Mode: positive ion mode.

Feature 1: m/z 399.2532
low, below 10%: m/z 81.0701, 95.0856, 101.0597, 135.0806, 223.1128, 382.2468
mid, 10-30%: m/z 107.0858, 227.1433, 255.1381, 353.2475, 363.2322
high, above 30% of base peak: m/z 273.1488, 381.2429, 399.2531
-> The ion is C25H35O4+. Likely class: Prenol lipids. (p = 1.00). tR 251 s.
Peaks:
m/z 81.0701 C6H9+
m/z 95.0856 C7H11+
m/z 101.0597 C5H9O2+
m/z 107.0858 C8H11+
m/z 135.0806 C9H11O+
m/z 223.1128 C16H15O+ (C9H20O3 lost)
m/z 227.1433 C16H19O+ (C9H16O3 lost)
m/z 255.1381 C17H19O2+ (C8H16O2 lost)
m/z 273.1488 C17H21O3+ (C8H14O lost)
m/z 353.2475 C24H33O2+ (CH2O2 lost)
m/z 363.2322 C25H31O2+ (2 H2O lost)
m/z 381.2429 C25H33O3+ (H2O lost)
m/z 399.2531 precursor

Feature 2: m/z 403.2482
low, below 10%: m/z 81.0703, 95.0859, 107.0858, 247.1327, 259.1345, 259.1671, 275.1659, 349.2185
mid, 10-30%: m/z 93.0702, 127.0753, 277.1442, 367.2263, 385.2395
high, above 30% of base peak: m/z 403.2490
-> The ion is C24H35O5+. (p = 1.00). tR 252 s.
Peaks:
m/z 81.0703 C6H9+
m/z 93.0702 C7H9+
m/z 95.0859 C7H11+
m/z 107.0858 C8H11+
m/z 127.0753 C7H11O2+
m/z 247.1327 C15H19O3+ (C9H16O2 lost)
m/z 277.1442 C16H21O4+ (C8H14O lost)
m/z 367.2263 C24H31O3+ (2 H2O lost)
m/z 385.2395 C24H33O4+ (H2O lost)
m/z 403.2490 precursor

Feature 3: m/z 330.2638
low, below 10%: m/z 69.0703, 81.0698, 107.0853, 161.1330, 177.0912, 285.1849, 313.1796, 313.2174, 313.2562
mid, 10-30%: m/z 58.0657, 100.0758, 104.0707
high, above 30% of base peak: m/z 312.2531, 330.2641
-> The ion is C18H36NO4+. Likely class: Carboxylic acids and derivatives. (p = 1.00). tR 253 s.
Structure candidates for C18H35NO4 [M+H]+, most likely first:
C[N+](C)(CCCCCCCCCCCCCC(=O)O)CC(=O)[O-] (in silico) (0.12)
not listed (0.88)
Peaks:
m/z 58.0657 C3H8N+
m/z 69.0703 C5H9+
m/z 81.0698 C6H9+
m/z 100.0758 C5H10NO+
m/z 104.0707 C4H10NO2+
m/z 312.2531 C18H34NO3+ (H2O lost)
m/z 330.2641 precursor

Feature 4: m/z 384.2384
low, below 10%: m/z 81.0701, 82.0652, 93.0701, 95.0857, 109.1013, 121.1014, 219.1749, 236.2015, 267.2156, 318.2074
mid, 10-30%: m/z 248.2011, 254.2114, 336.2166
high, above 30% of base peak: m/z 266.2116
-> Ion formula probably C20H34NO6+. (p = 0.76). tR 254 s.
Peaks:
m/z 81.0701 C6H9+
m/z 82.0652 C5H8N+
m/z 93.0701 C7H9+
m/z 95.0857 C7H11+
m/z 109.1013 C8H13+
m/z 121.1014 C9H13+
m/z 219.1749 C15H23O+ (C5H11NO5 lost)
m/z 236.2015 C15H26NO+ (C5H8O5 lost)
m/z 248.2011 C16H26NO+ (C4H8O5 lost)
m/z 254.2114 C15H28NO2+ (C5H6O4 lost)
m/z 266.2116 C16H28NO2+ (C4H6O4 lost)
m/z 336.2166 C19H30NO4+ (CH4O2 lost)

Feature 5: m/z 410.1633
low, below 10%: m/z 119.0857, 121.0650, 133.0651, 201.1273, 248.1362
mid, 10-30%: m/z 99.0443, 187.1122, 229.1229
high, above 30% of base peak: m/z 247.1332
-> The ion is C20H28NO6S+. Likely class: Carboxylic acids and derivatives. (p = 0.91). tR 254 s.
Peaks:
m/z 99.0443 C5H7O2+
m/z 119.0857 C9H11+
m/z 121.0650 C8H9O+
m/z 133.0651 C9H9O+
m/z 187.1122 C13H15O+
m/z 201.1273 C14H17O+
m/z 229.1229 C15H17O2+ (C5H11NO4S lost)
m/z 247.1332 C15H19O3+ (C5H9NO3S lost)

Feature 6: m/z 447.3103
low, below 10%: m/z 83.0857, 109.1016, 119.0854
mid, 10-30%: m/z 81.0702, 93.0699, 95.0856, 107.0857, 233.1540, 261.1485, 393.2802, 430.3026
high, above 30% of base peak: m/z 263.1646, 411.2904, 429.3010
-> The ion is C27H43O5+. (p = 1.00). tR 254 s.
Peaks:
m/z 81.0702 C6H9+
m/z 83.0857 C6H11+
m/z 93.0699 C7H9+
m/z 95.0856 C7H11+
m/z 107.0857 C8H11+
m/z 109.1016 C8H13+
m/z 119.0854 C9H11+
m/z 233.1540 C15H21O2+
m/z 261.1485 C16H21O3+ (C11H22O2 lost)
m/z 263.1646 C16H23O3+ (C11H20O2 lost)
m/z 393.2802 C27H37O2+ (3 H2O lost)
m/z 411.2904 C27H39O3+ (2 H2O lost)
m/z 429.3010 C27H41O4+ (H2O lost)

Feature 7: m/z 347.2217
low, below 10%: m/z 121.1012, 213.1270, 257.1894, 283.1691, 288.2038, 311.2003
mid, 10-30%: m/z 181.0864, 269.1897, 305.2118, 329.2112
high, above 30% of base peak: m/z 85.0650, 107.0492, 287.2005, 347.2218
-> C21H31O4+; most likely C21H30O4 as [M+H]+. No structure assigned. (p = 0.94). tR 254 s.
Peaks:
m/z 85.0650 C5H9O+
m/z 107.0492 C7H7O+
m/z 121.1012 C9H13+
m/z 181.0864 C10H13O3+ (C11H18O lost)
m/z 213.1270 C15H17O+ (C6H14O3 lost)
m/z 257.1894 C18H25O+ (C3H6O3 lost)
m/z 269.1897 C19H25O+ (C2H6O3 lost)
m/z 283.1691 C19H23O2+ (C2H8O2 lost)
m/z 287.2005 C19H27O2+ (C2H4O2 lost)
m/z 305.2118 C19H29O3+ (C2H2O lost)
m/z 311.2003 C21H27O2+ (2 H2O lost)
m/z 329.2112 C21H29O3+ (H2O lost)
m/z 347.2218 precursor

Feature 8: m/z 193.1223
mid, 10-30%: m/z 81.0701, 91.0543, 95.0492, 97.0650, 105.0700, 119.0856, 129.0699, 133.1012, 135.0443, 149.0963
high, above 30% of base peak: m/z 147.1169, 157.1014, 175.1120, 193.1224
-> The ion is C12H17O2+. (p = 1.00). tR 255 s.
Peaks:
m/z 81.0701 C6H9+ (C6H8O2 lost)
m/z 91.0543 C7H7+ (C5H10O2 lost)
m/z 95.0492 C6H7O+ (C6H10O lost)
m/z 97.0650 C6H9O+ (C6H8O lost)
m/z 105.0700 C8H9+ (C4H8O2 lost)
m/z 119.0856 C9H11+ (C3H6O2 lost)
m/z 129.0699 C10H9+ (C2H8O2 lost)
m/z 133.1012 C10H13+ (C2H4O2 lost)
m/z 135.0443 C8H7O2+ (C4H10 lost)
m/z 147.1169 C11H15+ (CH2O2 lost)
m/z 149.0963 C10H13O+ (C2H4O lost)
m/z 157.1014 C12H13+ (2 H2O lost)
m/z 175.1120 C12H15O+ (H2O lost)
m/z 193.1224 precursor

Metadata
Source: Rattus norvegicus
MS platform: Q Exactive
Preparation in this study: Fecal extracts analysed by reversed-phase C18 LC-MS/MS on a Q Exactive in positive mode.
Material: feces
Setting: normal light-dark cycle
Treatment: prebiotic diet
Dataset: ONR Primary - Rat - fecal
Tags: ONR, Stool, metabolomics, sleep, GNPS
